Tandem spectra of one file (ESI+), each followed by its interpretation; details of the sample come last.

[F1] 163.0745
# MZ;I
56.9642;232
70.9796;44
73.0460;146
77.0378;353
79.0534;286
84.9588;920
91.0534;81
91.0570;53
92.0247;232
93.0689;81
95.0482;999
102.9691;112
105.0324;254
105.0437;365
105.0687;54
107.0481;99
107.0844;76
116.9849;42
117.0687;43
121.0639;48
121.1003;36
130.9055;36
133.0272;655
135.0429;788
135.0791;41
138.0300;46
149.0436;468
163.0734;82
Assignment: Composition C10H11O2+; not identified further. It comes off at 526 s.
Assigned peaks: 77.0378 = C6H5+ | 79.0534 = C6H7+ | 91.0534 = C7H7+ | 92.0247 = C6H4O+• | 93.0689 = C7H9+ | 95.0482 = C6H7O+ | 105.0324 = C7H5O+ | 105.0687 = C8H9+ | 107.0844 = C8H11+ | 117.0687 = C9H9+ | 121.0639 = C8H9O+ | 133.0272 = C8H5O2+ | 135.0429 = C8H7O2+ | 135.0791 = C9H11O+ | 163.0734 = C10H11O2+ (precursor)
Structure candidates, most likely first: Allyl benzoate, C=CCOC(=O)c1ccccc1 as [M+H]+ 0.08 | Ethyl 2-methoxybenzoate, CCOC(=O)c1ccccc1OC as [M+H-H2O]+ 0.06 | other 0.86

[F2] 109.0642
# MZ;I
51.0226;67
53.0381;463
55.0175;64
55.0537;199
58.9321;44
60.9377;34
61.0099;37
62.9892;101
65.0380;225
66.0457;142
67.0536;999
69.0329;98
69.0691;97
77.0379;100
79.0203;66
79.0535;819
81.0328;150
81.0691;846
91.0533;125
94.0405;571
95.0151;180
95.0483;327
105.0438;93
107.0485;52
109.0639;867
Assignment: Composition C7H9O+; not identified further. It comes off at 527 s.
Assigned peaks: 51.0226 = C4H3+ | 53.0381 = C4H5+ | 55.0175 = C3H3O+ | 55.0537 = C4H7+ | 65.0380 = C5H5+ | 67.0536 = C5H7+ | 69.0329 = C4H5O+ | 77.0379 = C6H5+ | 79.0535 = C6H7+ | 81.0328 = C5H5O+ | 81.0691 = C6H9+ | 91.0533 = C7H7+ | 94.0405 = C6H6O+• | 95.0483 = C6H7O+ | 109.0639 = C7H9O+ (precursor)

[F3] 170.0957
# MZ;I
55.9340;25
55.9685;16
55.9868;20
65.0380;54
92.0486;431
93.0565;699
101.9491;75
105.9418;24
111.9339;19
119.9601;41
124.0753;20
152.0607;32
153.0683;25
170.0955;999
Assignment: Composition C12H12N+; not identified further. Likely class: Benzene and substituted derivatives. It comes off at 530 s.
Assigned peaks: 65.0380 = C5H5+ | 92.0486 = C6H6N+ | 93.0565 = C6H7N+• | 170.0955 = C12H12N+ (precursor)

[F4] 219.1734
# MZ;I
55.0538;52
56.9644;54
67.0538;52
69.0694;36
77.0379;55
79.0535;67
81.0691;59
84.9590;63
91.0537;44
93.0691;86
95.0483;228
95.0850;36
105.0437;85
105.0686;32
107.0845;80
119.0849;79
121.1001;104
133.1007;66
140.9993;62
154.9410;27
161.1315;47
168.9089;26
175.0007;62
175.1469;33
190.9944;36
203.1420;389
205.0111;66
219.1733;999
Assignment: Composition C15H23O+; not identified further. It comes off at 531 s.
Assigned peaks: 55.0538 = C4H7+ | 67.0538 = C5H7+ | 69.0694 = C5H9+ | 77.0379 = C6H5+ | 79.0535 = C6H7+ | 81.0691 = C6H9+ | 91.0537 = C7H7+ | 93.0691 = C7H9+ | 95.0483 = C6H7O+ | 95.0850 = C7H11+ | 105.0686 = C8H9+ | 107.0845 = C8H11+ | 119.0849 = C9H11+ | 121.1001 = C9H13+ | 133.1007 = C10H13+ | 161.1315 = C12H17+ | 175.1469 = C13H19+ | 203.1420 = C14H19O+ | 219.1733 = C15H23O+ (precursor)
Structure candidates, most likely first: 3,5-Di-tert-butyl-4-hydroxybenzyl alcohol, CC(C)(C)c1cc(CO)cc(C(C)(C)C)c1O as [M+H-H2O]+ 0.19 | Muurolladie-3-One, CC1=CC2C(CC1=O)C(C)=CCC2C(C)C as [M+H]+ 0.04 | other 0.77

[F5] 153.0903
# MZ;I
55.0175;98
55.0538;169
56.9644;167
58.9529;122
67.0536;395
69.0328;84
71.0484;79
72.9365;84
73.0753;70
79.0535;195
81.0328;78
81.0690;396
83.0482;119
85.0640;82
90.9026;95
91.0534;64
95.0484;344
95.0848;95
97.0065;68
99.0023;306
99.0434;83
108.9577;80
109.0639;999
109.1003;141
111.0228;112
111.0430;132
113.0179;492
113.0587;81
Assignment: Composition C9H13O2+; not identified further. It comes off at 531 s.
Assigned peaks: 55.0175 = C3H3O+ | 55.0538 = C4H7+ | 67.0536 = C5H7+ | 69.0328 = C4H5O+ | 71.0484 = C4H7O+ | 79.0535 = C6H7+ | 81.0328 = C5H5O+ | 81.0690 = C6H9+ | 83.0482 = C5H7O+ | 85.0640 = C5H9O+ | 91.0534 = C7H7+ | 95.0484 = C6H7O+ | 95.0848 = C7H11+ | 99.0434 = C5H7O2+ | 109.0639 = C7H9O+ | 109.1003 = C8H13+ | 111.0430 = C6H7O2+ | 113.0587 = C6H9O2+
Structure candidates for C9H12O2 [M+H]+, most likely first: Cc1ccc(C(C)CC=O)o1 0.46 | 2-methyl-5-(2-oxoethyl)cyclopent-1-ene-1-carbaldehyde, CC1=C(C=O)C(CC=O)CC1 0.11 | 4-(3H-furan-2-ylidene)-3-methylbutanal, CC(C=C1CC=CO1)CC=O 0.04 | other 0.39

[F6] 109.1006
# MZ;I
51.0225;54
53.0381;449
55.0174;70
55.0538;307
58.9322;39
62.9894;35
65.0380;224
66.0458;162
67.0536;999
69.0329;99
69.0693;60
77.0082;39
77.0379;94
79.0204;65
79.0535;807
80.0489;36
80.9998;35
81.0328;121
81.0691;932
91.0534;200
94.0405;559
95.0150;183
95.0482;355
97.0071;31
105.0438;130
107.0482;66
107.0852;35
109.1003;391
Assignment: Composition C8H13+; not identified further. May be an in-source fragment. It comes off at 531 s.
Assigned peaks: 51.0225 = C4H3+ | 53.0381 = C4H5+ | 55.0538 = C4H7+ | 65.0380 = C5H5+ | 67.0536 = C5H7+ | 69.0693 = C5H9+ | 79.0535 = C6H7+ | 81.0691 = C6H9+ | 109.1003 = C8H13+ (precursor)

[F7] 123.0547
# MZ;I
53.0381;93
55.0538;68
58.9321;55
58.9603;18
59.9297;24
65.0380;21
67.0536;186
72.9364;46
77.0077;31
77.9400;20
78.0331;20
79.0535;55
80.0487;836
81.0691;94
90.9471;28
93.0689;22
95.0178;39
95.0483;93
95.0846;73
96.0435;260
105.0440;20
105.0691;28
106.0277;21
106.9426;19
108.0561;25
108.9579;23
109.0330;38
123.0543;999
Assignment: Best structure, with high confidence: Nicotinamide, NC(=O)c1cccnc1 (C6H6N2O, [M+H]+). Likely class: Pyridines and derivatives. It comes off at 535 s.
Assigned peaks: 53.0381 = C4H5+ | 55.0538 = C4H7+ | 67.0536 = C5H7+ | 80.0487 = C5H6N+ | 96.0435 = C5H6NO+ | 123.0543 = C6H7N2O+ (precursor)
Structure candidates for C6H6N2O [M+H]+, most likely first: Nicotinamide, NC(=O)c1cccnc1 0.94 | other 0.06

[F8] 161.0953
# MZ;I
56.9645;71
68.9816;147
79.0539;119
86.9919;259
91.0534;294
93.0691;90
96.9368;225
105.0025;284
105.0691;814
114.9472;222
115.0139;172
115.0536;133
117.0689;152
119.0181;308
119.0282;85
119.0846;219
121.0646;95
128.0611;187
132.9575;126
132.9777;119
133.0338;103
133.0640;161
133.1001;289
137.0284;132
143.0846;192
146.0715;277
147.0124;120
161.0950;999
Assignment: Composition C11H13O+; not identified further. It comes off at 538 s.
Assigned peaks: 79.0539 = C6H7+ | 91.0534 = C7H7+ | 93.0691 = C7H9+ | 105.0691 = C8H9+ | 115.0536 = C9H7+ | 117.0689 = C9H9+ | 119.0846 = C9H11+ | 121.0646 = C8H9O+ | 128.0611 = C10H8+• | 133.0640 = C9H9O+ | 133.1001 = C10H13+ | 143.0846 = C11H11+ | 146.0715 = C10H10O+• | 161.0950 = C11H13O+ (precursor)

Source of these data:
MS platform: Orbitrap Fusion Lumos
Run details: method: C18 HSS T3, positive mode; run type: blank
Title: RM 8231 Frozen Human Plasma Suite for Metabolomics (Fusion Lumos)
